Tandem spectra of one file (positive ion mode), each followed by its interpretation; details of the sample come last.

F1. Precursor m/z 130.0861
[77.9989,3.88%],
[84.0444,8.04%] [C4H6NO+],
[84.0808,6.43%] [C5H10N+],
[85.0648,3.73%],
[87.0040,35.74%],
[88.0757,12.74%] [C4H10NO+],
[88.9525,6.23%],
[96.0092,3.32%],
[98.0600,4.46%] [C5H8NO+],
[112.0756,42.80%] [C6H10NO+],
[113.0596,100.00%] [C6H9O2+],
[113.9636,18.98%],
[130.0862,36.99%] [precursor]
Interpretation: The ion is C6H12NO2+. Eluted at 0.6 min.

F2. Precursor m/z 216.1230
[112.0756,36.18%] [C6H10NO+],
[113.0595,100.00%] [C6H9O2+],
[130.0861,71.24%] [C6H12NO2+],
[142.0861,20.20%] [C7H12NO2+],
[216.1229,29.10%] [precursor]
Interpretation: The ion is C10H18NO4+. Class: Carboxylic acids and derivatives. Eluted at 0.6 min.

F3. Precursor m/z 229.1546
[84.0445,2.04%] [C4H6NO+],
[86.0965,9.05%] [C5H12N+],
[100.0755,1.97%] [C5H10NO+],
[105.0335,5.14%] [C7H5O+],
[112.0756,6.05%] [C6H10NO+],
[116.0705,19.42%] [C5H10NO2+],
[129.1021,5.00%] [C6H13N2O+],
[130.1059,5.24%],
[132.1020,1.89%] [C6H14NO2+],
[140.0703,3.71%] [C7H10NO2+],
[151.0390,12.27%],
[171.0624,3.10%],
[183.1130,5.27%] [C9H15N2O2+],
[183.1491,9.28%] [C10H19N2O+],
[211.0576,6.55%],
[211.1080,1.96%],
[212.1100,1.68%],
[229.1545,100.00%] [precursor]
Interpretation: Likely formula C11H20N2O3 ([M+H]+, ion C11H21N2O3+). Class: Carboxylic acids and derivatives. Eluted at 0.6 min.

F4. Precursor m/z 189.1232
[85.0284,5.05%] [C4H5O2+],
[86.0601,3.49%],
[86.0964,100.00%] [C5H12N+],
[87.0440,6.37%] [C4H7O2+],
[97.0647,15.99%] [C6H9O+],
[99.0439,12.06%] [C5H7O2+],
[101.0596,4.86%] [C5H9O2+],
[111.0441,4.63%] [C6H7O2+],
[117.0545,10.85%] [C5H9O3+],
[125.0596,7.01%] [C7H9O2+],
[127.0388,5.39%],
[127.0751,2.59%],
[128.0783,3.70%],
[132.1017,76.51%] [C6H14NO2+],
[143.0701,23.39%] [C7H11O3+],
[143.1178,51.51%] [C7H15N2O+],
[171.0651,10.60%],
[189.1230,3.82%] [precursor]
Interpretation: Likely formula C8H16N2O3 ([M+H]+, ion C8H17N2O3+). Eluted at 0.7 min.
Candidates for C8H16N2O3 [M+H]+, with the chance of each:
  Gly-Ile, CCC(C)C(NC(=O)CN)C(=O)O: 15%
  Gly-Leu, CC(C)CC(NC(=O)CN)C(=O)O: 12%
  none of these: 73%

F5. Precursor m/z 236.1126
[85.0284,6.17%] [C4H5O2+],
[111.0439,37.18%] [C6H7O2+],
[113.0232,23.66%] [C5H5O3+],
[113.0596,7.77%] [C6H9O2+],
[157.0495,11.93%] [C7H9O4+],
[159.0651,3.38%],
[173.0807,2.12%],
[201.0755,100.00%] [C9H13O5+]
Interpretation: Likely formula C9H14O6 ([M+NH4]+, ion C9H18NO6+). Eluted at 0.7 min.
Candidates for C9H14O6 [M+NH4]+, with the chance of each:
  bis(2-hydroxyethyl) 2-methylidenebutanedioate, C=C(CC(=O)OCCO)C(=O)OCCO: 21%
  3-[2-(2-hydroxyethoxy)ethoxycarbonyl]but-3-enoic acid, C=C(CC(=O)O)C(=O)OCCOCCO: 8%
  none of these: 71%

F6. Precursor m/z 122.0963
[79.0180,29.15%],
[79.0543,2.46%],
[88.0231,14.50%],
[105.0698,100.00%] [C8H9+],
[122.0963,4.55%] [precursor]
Interpretation: The ion is C8H12N+. Class: Benzene and substituted derivatives. Eluted at 0.7 min.

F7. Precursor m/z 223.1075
[99.0440,8.13%],
[120.0806,100.00%] [C8H10N+ phenylalanine immonium],
[166.0861,62.70%] [C9H12NO2+],
[177.1019,21.79%] [C10H13N2O+],
[185.0821,3.89%],
[186.0898,11.87%],
[223.1053,4.44%] [precursor]
Interpretation: Neutral formula C11H14N2O3 ([M+H]+); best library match Glycyl-L-phenylalanine, SMILES NCC(=O)NC(Cc1ccccc1)C(=O)O. A positional isomer or stereoisomer could give the same spectrum. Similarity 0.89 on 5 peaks. Eluted at 0.8 min.

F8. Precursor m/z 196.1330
[118.0650,0.68%] [C8H8N+],
[119.0730,1.30%],
[120.0807,11.05%] [C8H10N+],
[132.0807,2.82%] [C9H10N+],
[133.0885,13.26%],
[134.0963,21.77%] [C9H12N+],
[145.0884,0.79%],
[150.0918,0.78%] [C9H12NO+],
[151.0991,15.78%] [C9H13NO+•],
[152.1069,5.83%] [C9H14NO+],
[160.1121,6.99%] [C11H14N+],
[178.0899,0.65%],
[178.1226,29.83%] [C11H16NO+],
[179.0941,4.38%],
[196.1330,100.00%] [precursor]
Interpretation: 2,2'-[(4-Methylphenyl)imino]diethanol, C11H17NO2, [M+H]+, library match (level 2). SMILES Cc1ccc(N(CCO)CCO)cc1. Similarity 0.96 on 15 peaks. Eluted at 0.9 min.

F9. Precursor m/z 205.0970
[118.0650,8.35%] [C8H8N+],
[132.0807,4.16%] [C9H10N+],
[144.0807,11.84%] [C10H10N+],
[146.0599,72.61%] [C9H8NO+],
[159.0916,7.95%] [C10H11N2+],
[170.0600,4.16%] [C11H8NO+],
[188.0704,100.00%] [C11H10NO2+],
[205.0969,3.01%] [precursor]
Interpretation: [M+H]+ of Tryptophan (C11H12N2O2); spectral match. C(N)(Cc1c[nH]c2ccccc12)C(=O)O Could also be O=C(O)CNCc1c[nH]c2ccccc12. (Indoles and derivatives). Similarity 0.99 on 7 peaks. Eluted at 0.9 min.

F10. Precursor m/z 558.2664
[112.0869,4.94%] [C5H10N3+],
[115.0865,6.44%] [C5H11N2O+],
[127.0865,4.02%] [C6H11N2O+],
[136.0757,51.51%] [C8H10NO+],
[138.0662,4.77%] [C6H8N3O+],
[140.0817,9.02%] [C6H10N3O+],
[155.0814,8.50%] [C7H11N2O2+],
[172.1080,4.89%] [C7H14N3O2+],
[180.0767,3.68%] [C8H10N3O2+],
[182.0816,3.44%] [C9H12NO3+],
[197.1032,43.58%] [C8H13N4O2+],
[214.1298,16.30%] [C8H16N5O2+],
[232.1404,13.95%] [C8H18N5O3+],
[345.1448,7.53%] [C18H21N2O5+],
[349.1981,3.17%] [C16H25N6O3+],
[360.1667,4.04%] [C17H22N5O4+],
[395.2037,16.25%] [C17H27N6O5+],
[558.2670,100.00%] [precursor]
Interpretation: Likely formula C26H35N7O7 ([M+H]+, ion C26H36N7O7+). Eluted at 1.0 min.
Candidates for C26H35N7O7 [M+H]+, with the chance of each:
  N=C(N)NCCCC(NC(=O)CN)C(=O)NC(Cc1ccc(O)cc1)C(=O)NC(Cc1ccc(O)cc1)C(=O)O (in silico): 13%
  none of these: 87%

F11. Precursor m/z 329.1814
[84.0444,12.77%] [C4H6NO+],
[86.0964,40.09%] [C5H12N+],
[87.0553,11.04%] [C3H7N2O+],
[88.0392,2.61%],
[105.0658,100.00%] [C3H9N2O2+],
[129.0655,5.21%] [C5H9N2O2+],
[141.0656,4.98%] [C6H9N2O2+],
[197.1282,49.51%] [C10H17N2O2+],
[200.1388,2.90%],
[201.1232,3.80%],
[225.1233,14.78%] [C11H17N2O3+],
[284.1590,4.60%],
[311.1705,14.04%] [C14H23N4O4+],
[312.1545,13.84%] [C14H22N3O5+]
Interpretation: Likely formula C14H24N4O5 ([M+H]+, ion C14H25N4O5+). Eluted at 1.1 min.
Candidates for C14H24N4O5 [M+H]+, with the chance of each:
  CC(C)CC(NC(=O)C1CCC(=O)N1)C(=O)NC(CO)C(N)=O (in silico): 19%
  none of these: 81%

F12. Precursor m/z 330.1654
[84.0444,18.64%] [C4H6NO+],
[86.0964,52.69%] [C5H12N+],
[88.0393,9.30%] [C3H6NO2+],
[106.0498,100.00%] [C3H8NO3+],
[129.0657,7.08%] [C5H9N2O2+],
[141.0657,6.14%] [C6H9N2O2+],
[197.1282,64.40%] [C10H17N2O2+],
[201.1230,2.91%],
[225.1232,11.60%] [C11H17N2O3+],
[229.1545,2.15%],
[312.1543,11.18%] [C14H22N3O5+]
Interpretation: The ion is C14H24N3O6+. Eluted at 1.3 min.
Candidates, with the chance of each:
  Glu-Leu-Ser, CC(C)CC(NC(=O)C(N)CCC(=O)O)C(=O)NC(CO)C(=O)O as [M+H-H2O]+: 12%
  CC(C)CC(NC(=O)C1CCC(=O)N1)C(=O)NC(CO)C(=O)O as [M+H]+ (in silico): 7%
  Glu-Ile-Ser, CCC(C)C(NC(=O)C(N)CCC(=O)O)C(=O)NC(CO)C(=O)O as [M+H-H2O]+: 4%
  none of these: 77%

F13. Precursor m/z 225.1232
[84.0444,56.84%] [C4H6NO+],
[86.0964,100.00%] [C5H12N+],
[113.0708,2.65%],
[129.0657,9.72%] [C5H9N2O2+],
[141.0656,8.11%] [C6H9N2O2+],
[152.1068,2.16%],
[197.1282,42.24%] [C10H17N2O2+],
[225.1241,6.68%] [precursor]
Interpretation: The ion is C11H17N2O3+. Class: Carboxylic acids and derivatives. Eluted at 1.3 min.

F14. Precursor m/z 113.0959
[85.0760,2.07%],
[95.0491,3.65%],
[95.0854,100.00%] [C7H11+],
[96.0807,4.59%],
[113.0959,63.53%] [precursor]
Interpretation: Likely formula C7H12O ([M+H]+, ion C7H13O+). Class: Organooxygen compounds. Eluted at 1.4 min.
Candidates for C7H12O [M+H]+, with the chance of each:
  2-methylcyclohexanone, CC1CCCCC1=O: 54%
  4-Heptenal, CCC=CCCC=O: 5%
  5-Methyl-5-hexen-2-one, C=C(C)CCC(C)=O: 5%
  5-Hepten-2-one, CC=CCCC(C)=O: 5%
  4-methylcyclohexanone, CC1CCC(=O)CC1: 4%
  none of these: 27%

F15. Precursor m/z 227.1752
[83.0856,3.95%],
[86.0964,3.00%],
[100.1119,100.00%] [C6H14N+],
[209.1646,34.20%] [C12H21N2O+],
[227.1751,49.10%] [precursor]
Interpretation: The ion is C12H23N2O2+. Eluted at 1.4 min.

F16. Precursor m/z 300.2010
[86.0964,4.04%],
[89.0597,100.00%] [C4H9O2+],
[107.0701,3.28%],
[116.0705,7.14%],
[129.0657,2.15%],
[133.0857,61.08%] [C6H13O3+],
[173.0918,5.76%],
[177.1120,18.85%],
[195.1224,3.95%],
[197.1281,6.77%],
[225.1229,2.33%],
[239.1490,3.82%],
[282.1443,4.25%],
[283.1744,55.18%] [C12H27O7+]
Interpretation: [M+NH4]+ of C12H26O7: Hexaethylene glycol, OCCOCCOCCOCCOCCOCCO. Class: Organooxygen compounds. Eluted at 1.5 min.
Candidates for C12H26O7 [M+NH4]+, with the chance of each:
  Hexaethylene glycol, OCCOCCOCCOCCOCCOCCO: 93%
  none of these: 7%

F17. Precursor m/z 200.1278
[91.0542,2.47%],
[109.0648,2.47%],
[109.1011,14.58%] [C8H13+],
[111.1167,3.59%],
[137.0961,2.91%],
[154.0652,3.95%],
[154.1225,100.00%] [C9H16NO+],
[155.0159,4.08%],
[172.0755,23.33%],
[182.1174,74.76%] [C10H16NO2+],
[200.1277,7.38%] [precursor]
Interpretation: The ion is C10H18NO3+. Eluted at 1.5 min.

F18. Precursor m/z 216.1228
[81.0700,12.08%] [C6H9+],
[83.0856,9.81%] [C6H11+],
[99.0803,16.33%] [C6H11O+],
[109.0647,16.46%] [C7H9O+],
[112.0473,8.04%],
[113.0598,7.54%] [C6H9O2+],
[114.0548,33.25%] [C5H8NO2+],
[126.0630,7.34%],
[127.0752,81.49%] [C7H11O2+],
[152.1067,14.20%] [C9H14NO+],
[155.0700,18.47%] [C8H11O3+],
[161.0116,10.07%],
[162.0153,12.15%],
[170.1173,46.34%] [C9H16NO2+],
[180.1017,66.99%] [C10H14NO2+],
[198.1122,72.90%] [C10H16NO3+],
[199.0964,10.96%] [C10H15O4+],
[216.1230,100.00%] [precursor]
Interpretation: The ion is C10H18NO4+. Eluted at 1.5 min.

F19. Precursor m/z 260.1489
[79.0544,2.57%],
[81.0699,19.48%] [C6H9+],
[109.0647,22.00%] [C7H9O+],
[111.0440,5.01%] [C6H7O2+],
[112.0473,4.39%],
[113.0597,2.42%],
[125.0597,2.43%],
[126.0631,2.89%],
[127.0752,100.00%] [C7H11O2+],
[170.0894,3.41%],
[171.1014,45.56%] [C9H15O3+],
[180.1018,12.52%] [C10H14NO2+],
[198.1123,8.70%] [C10H16NO3+],
[199.0963,84.08%] [C10H15O4+],
[202.0789,2.14%],
[242.1385,11.26%] [C12H20NO4+],
[243.1224,12.31%] [C12H19O5+],
[260.1483,58.15%] [precursor]
Interpretation: The ion is C12H22NO5+. Eluted at 1.5 min.

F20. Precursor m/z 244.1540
[84.0444,6.51%] [C4H6NO+],
[86.0965,13.61%] [C5H12N+],
[87.0997,7.11%],
[102.0912,28.91%] [C5H12NO+],
[103.0944,7.45%],
[109.1011,84.13%] [C8H13+],
[123.1166,8.31%] [C9H15+],
[130.0650,92.68%] [C9H8N+],
[137.0959,30.57%] [C9H13O+],
[155.1065,100.00%] [C9H15O2+],
[158.0811,9.14%] [C7H12NO3+],
[183.1016,19.82%] [C10H15O3+],
[198.1313,14.27%],
[199.1338,7.91%],
[208.1329,15.84%] [C12H18NO2+],
[226.1440,14.58%] [C12H20NO3+],
[227.1279,12.45%] [C12H19O4+],
[244.1541,86.04%] [precursor]
Interpretation: The ion is C12H22NO4+. Eluted at 1.5 min.

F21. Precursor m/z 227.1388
[86.0601,25.05%] [C4H8NO+],
[86.0964,65.97%] [C5H12N+],
[100.1119,5.99%] [C6H14N+],
[114.0549,12.39%] [C5H8NO2+],
[114.0912,2.86%] [C6H12NO+],
[136.1119,3.14%] [C9H14N+],
[153.1385,8.91%] [C9H17N2+],
[181.1333,10.80%] [C10H17N2O+],
[199.1438,7.79%] [C10H19N2O2+],
[209.1276,2.51%],
[209.1649,2.23%],
[227.1389,100.00%] [precursor]
Interpretation: Likely formula C11H18N2O3 ([M+H]+, ion C11H19N2O3+). Eluted at 1.6 min.
Candidates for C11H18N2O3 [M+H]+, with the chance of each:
  CC(C)CC1NC(=O)C2C(O)CCN2C1=O: 27%
  cyclo(L-Leu-L-4-Hyp), CC(C)CC1NC(=O)C2CC(O)CN2C1=O: 12%
  cyclo(2-Hydroxy-Pro-Leu), CC(C)CC1NC(=O)C2(O)CCCN2C1=O: 9%
  CCC(C)C1NC(=O)C2C(O)CCN2C1=O: 6%
  CC(C)CC1N=C(O)C2CCC(O)N2C1=O: 6%
  none of these: 40%

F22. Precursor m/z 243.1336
[81.0699,3.20%],
[84.0444,40.16%] [C4H6NO+],
[86.0964,100.00%] [C5H12N+],
[87.0997,4.94%],
[102.0912,23.71%] [C5H12NO+],
[113.0707,2.91%],
[123.1167,7.73%] [C9H15+],
[129.0657,16.39%] [C5H9N2O2+],
[141.0656,11.37%] [C6H9N2O2+],
[152.1067,2.41%],
[193.1382,5.48%],
[197.1283,86.33%] [C10H17N2O2+],
[198.1316,13.85%],
[202.1069,2.55%],
[225.1232,51.71%] [C11H17N2O3+],
[226.1261,2.61%],
[243.1362,3.88%] [precursor]
Interpretation: Likely formula C11H18N2O4 ([M+H]+, ion C11H19N2O4+). Class: Carboxylic acids and derivatives. Eluted at 1.6 min.
Candidates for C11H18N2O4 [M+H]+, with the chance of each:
  3-(5-butan-2-yl-3,6-dioxopiperazin-2-yl)propanoic acid, CCC(C)C1NC(=O)C(CCC(=O)O)NC1=O: 7%
  PyroglutamylIsoleucine, CCC(C)C(NC(=O)C1CCC(=O)N1)C(=O)O: 6%
  Pyroglutamylleucine, CC(C)CC(NC(=O)C1CCC(=O)N1)C(=O)O: 5%
  none of these: 82%

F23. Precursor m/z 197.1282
[84.0444,100.00%] [C4H6NO+],
[86.0964,93.75%] [C5H12N+],
[96.0442,4.43%] [C5H6NO+],
[98.0599,5.21%] [C5H8NO+],
[111.0437,5.69%] [C6H7O2+],
[111.0553,6.38%] [C5H7N2O+],
[113.0707,6.93%] [C5H9N2O+],
[123.0438,3.71%],
[129.0658,18.49%] [C5H9N2O2+],
[137.0597,4.06%] [C8H9O2+],
[138.0660,5.67%],
[140.0719,7.01%],
[141.0656,8.59%] [C6H9N2O2+],
[152.1068,10.49%] [C9H14NO+],
[169.1334,7.43%] [C9H17N2O+],
[197.1280,42.92%] [precursor]
Interpretation: The ion is C10H17N2O2+. Class: Carboxylic acids and derivatives. Eluted at 1.6 min.

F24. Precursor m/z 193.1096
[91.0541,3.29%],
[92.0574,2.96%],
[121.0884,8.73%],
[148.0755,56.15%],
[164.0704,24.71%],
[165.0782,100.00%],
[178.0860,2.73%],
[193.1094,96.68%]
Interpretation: Not annotated. Eluted at 1.7 min.

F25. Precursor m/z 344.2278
[87.0441,2.82%],
[89.0597,100.00%] [C4H9O2+],
[107.0702,2.27%],
[133.0858,72.80%] [C6H13O3+],
[177.1120,17.42%] [C8H17O4+],
[221.1382,2.70%],
[239.1486,3.46%],
[283.1745,3.58%],
[327.2009,39.26%] [C14H31O8+]
Interpretation: [M+NH4]+ of C14H30O8: heptaethylene glycol, OCCOCCOCCOCCOCCOCCOCCO. Class: Organooxygen compounds. Eluted at 1.7 min.
Candidates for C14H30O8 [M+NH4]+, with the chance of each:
  heptaethylene glycol, OCCOCCOCCOCCOCCOCCOCCO: 96%
  none of these: 4%

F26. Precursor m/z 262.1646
[83.0856,15.23%] [C6H11+],
[109.0760,7.20%],
[111.0803,8.81%] [C7H11O+],
[113.0596,6.70%] [C6H9O2+],
[129.0909,28.78%] [C7H13O2+],
[149.0707,2.87%],
[154.1225,8.64%] [C9H16NO+],
[169.0856,4.31%] [C9H13O3+],
[172.1331,10.73%] [C9H18NO2+],
[173.1172,13.71%] [C9H17O3+],
[177.1387,4.25%],
[182.1174,100.00%] [C10H16NO2+],
[200.1280,42.46%] [C10H18NO3+],
[201.1120,37.96%] [C10H17O4+],
[234.1598,9.09%],
[244.1541,11.90%] [C12H22NO4+]
Interpretation: Likely formula C12H23NO5 ([M+H]+, ion C12H24NO5+). Eluted at 1.7 min.

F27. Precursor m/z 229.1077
[83.0856,21.30%] [C6H11+],
[93.0698,4.32%] [C7H9+],
[95.0491,2.46%],
[99.0440,4.53%] [C5H7O2+],
[101.0597,2.27%],
[105.0335,2.88%],
[111.0803,23.03%] [C7H11O+],
[113.0596,100.00%] [C6H9O2+],
[115.0753,10.25%] [C6H11O2+],
[129.0909,39.50%] [C7H13O2+],
[139.0753,4.38%] [C8H11O2+],
[151.0388,7.19%] [C8H7O3+],
[155.1065,5.94%] [C9H15O2+],
[173.1171,13.39%] [C9H17O3+],
[181.0970,27.49%],
[185.1171,3.67%],
[201.1119,41.04%] [C10H17O4+],
[229.1047,7.92%] [precursor]
Interpretation: The ion is C11H17O5+. Eluted at 1.7 min.

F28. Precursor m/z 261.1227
[86.0600,40.41%] [C4H8NO+],
[120.0807,100.00%] [C8H10N+],
[160.1121,3.49%] [C11H14N+],
[170.0685,3.83%],
[170.0962,6.81%] [C12H12N+],
[187.1228,21.15%] [C12H15N2+],
[215.1178,28.42%] [C13H15N2O+],
[233.1283,12.92%],
[243.1123,4.61%],
[261.1230,75.68%] [precursor]
Interpretation: [M+H]+ of C14H16N2O3. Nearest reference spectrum cyclo(-L-Phe-D-6-Hyp), O=C1C(Cc2ccccc2)NC(=O)C2(O)CCCN12; the fit is partial, so an isomer is as likely. Belongs to Organic acids and derivatives > Carboxylic acids and derivatives. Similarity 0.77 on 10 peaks. Eluted at 1.8 min.

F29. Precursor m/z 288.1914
[84.0808,11.35%] [C5H10N+],
[86.0600,2.97%],
[86.0964,66.36%] [C5H12N+],
[89.0597,15.16%] [C4H9O2+],
[113.0594,2.57%],
[129.1021,19.26%] [C6H13N2O+],
[132.1018,61.33%] [C6H14NO2+],
[133.0858,18.15%] [C6H13O3+],
[143.1178,45.92%] [C7H15N2O+],
[151.0963,10.53%] [C6H15O4+],
[157.0971,62.84%] [C7H13N2O2+],
[165.0312,57.37%],
[171.1127,7.23%] [C8H15N2O2+],
[189.1232,100.00%] [C8H17N2O3+],
[243.1705,7.87%] [C12H23N2O3+],
[270.1453,8.31%],
[271.0935,7.76%],
[288.1928,7.90%] [precursor]
Interpretation: Likely formula C13H25N3O4 ([M+H]+, ion C13H26N3O4+). Class: Polypeptides. Eluted at 1.8 min.
Candidates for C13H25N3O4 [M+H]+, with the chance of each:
  Val-Gly-Leu, CC(C)CC(NC(=O)CNC(=O)C(N)C(C)C)C(=O)O: 23%
  Val-Gly-Ile, CCC(C)C(NC(=O)CNC(=O)C(N)C(C)C)C(=O)O: 16%
  none of these: 61%

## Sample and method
Organism: Homo sapiens
Acquired on: Q Exactive
This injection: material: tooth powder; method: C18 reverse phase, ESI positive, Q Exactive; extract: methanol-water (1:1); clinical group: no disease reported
Title: phase2 1000 teeth
